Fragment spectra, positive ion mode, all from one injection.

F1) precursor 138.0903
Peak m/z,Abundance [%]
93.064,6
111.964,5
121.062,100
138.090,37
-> Composition C8H12NO+; not identified further. Estimated probability 1.00. Retention time: 30 s.
Peaks:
- 138.090 precursor
- 121.062 C8H9O+ loss of NH3

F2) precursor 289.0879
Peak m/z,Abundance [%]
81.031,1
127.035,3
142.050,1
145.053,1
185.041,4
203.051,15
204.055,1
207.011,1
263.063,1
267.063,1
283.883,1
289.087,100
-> C10H18NaO8+; most likely C10H18O8 as [M+Na]+. No structure assigned. Estimated probability 0.98. Retention time: 34 s.
Possible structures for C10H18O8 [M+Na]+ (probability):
- 46% CC(C)(OC1OC(CO)C(O)C(O)C1O)C(=O)O
- 4% CC(C)(O)C(=O)OC1OC(CO)C(O)C(O)C1O (in silico)
- 50% not listed
Peaks:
- 289.087 precursor
- 203.051 C6H12NaO6+ loss of C4H6O2
- 185.041 C6H10NaO5+ loss of C4H8O3
- 127.035 C4H8NaO3+ loss of C6H10O5
- 81.031 C3H6NaO+

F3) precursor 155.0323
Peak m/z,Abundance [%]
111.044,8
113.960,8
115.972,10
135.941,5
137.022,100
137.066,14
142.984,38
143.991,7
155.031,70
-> C7H7O4+; most likely C7H6O4 as [M+H]+. No structure assigned. Likely class: Benzene and substituted derivatives. Estimated probability 0.96. Retention time: 66 s.
Possible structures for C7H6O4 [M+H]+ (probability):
- 22% 2,6-Dihydroxybenzoic acid, O=C(O)c1c(O)cccc1O
- 8% 2,5-dihydroxybenzoic acid, O=C(O)c1cc(O)ccc1O
- 7% 2,3-Dihydroxybenzoic acid, O=C(O)c1cccc(O)c1O
- 6% 2,4-Dihydroxybenzoic acid, O=C(O)c1ccc(O)cc1O
- 57% not listed
Peaks:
- 155.031 precursor
- 137.022 C7H5O3+ loss of H2O
- 111.044 C6H7O2+ loss of CO2

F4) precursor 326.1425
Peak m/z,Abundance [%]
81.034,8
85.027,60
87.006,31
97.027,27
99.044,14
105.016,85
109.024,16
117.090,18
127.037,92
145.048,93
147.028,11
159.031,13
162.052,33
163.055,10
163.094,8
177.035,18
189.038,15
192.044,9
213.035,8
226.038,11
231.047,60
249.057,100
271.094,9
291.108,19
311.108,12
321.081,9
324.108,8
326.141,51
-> C12H24NO9+; most likely C12H20O9 as [M+NH4]+. No structure assigned. Estimated probability 0.97. Retention time: 82 s.
Possible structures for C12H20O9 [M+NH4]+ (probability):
- 9% CC(C)OC1OC(COC(=O)CC(=O)O)C(O)C(O)C1O (in silico)
- 5% CCCOC1OC(COC(=O)CC(=O)O)C(O)C(O)C1O (in silico)
- 86% not listed
Peaks:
- 326.141 precursor
- 249.057 C9H13O8+ loss of C3H11NO
- 231.047 C9H11O7+ loss of C3H13NO2
- 147.028 C5H7O5+ loss of C7H17NO4
- 145.048 C6H9O4+ loss of C6H15NO5
- 127.037 C6H7O3+ loss of C6H17NO6
- 117.090 C6H13O2+
- 105.016 C3H5O4+
- 99.044 C5H7O2+
- 97.027 C5H5O2+
- 87.006 C3H3O3+
- 85.027 C4H5O2+
- 81.034 C5H5O+

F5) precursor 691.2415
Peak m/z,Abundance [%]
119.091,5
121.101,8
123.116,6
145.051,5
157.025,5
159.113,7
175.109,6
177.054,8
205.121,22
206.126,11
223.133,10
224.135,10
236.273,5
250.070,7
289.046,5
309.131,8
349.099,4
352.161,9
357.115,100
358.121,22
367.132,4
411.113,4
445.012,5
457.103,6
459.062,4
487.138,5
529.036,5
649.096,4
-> C28H44NaO18+; most likely C14H22O9 as [2M+Na]+. No structure assigned. This ion alone may not settle the call. Estimated probability 0.92. Retention time: 110 s.
Peaks:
- 459.062 C14H19O17+
- 457.103 C12H25O18+
- 411.113 C15H23O13+
- 367.132 C16H24NaO8+
- 223.133 C13H19O3+
- 205.121 C13H17O2+
- 177.054 C10H9O3+
- 157.025 C8H6NaO2+
- 123.116 C9H15+
- 121.101 C9H13+

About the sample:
Sample origin: Citrus sinensis
Acquired on: maXis 4G
Preparation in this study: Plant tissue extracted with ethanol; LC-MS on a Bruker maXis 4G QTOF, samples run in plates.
Sample metadata: hlb disease rating: 3; material: Roots; strain: Temple; genotype: rootstock: Cleopatra Mandarin
Title: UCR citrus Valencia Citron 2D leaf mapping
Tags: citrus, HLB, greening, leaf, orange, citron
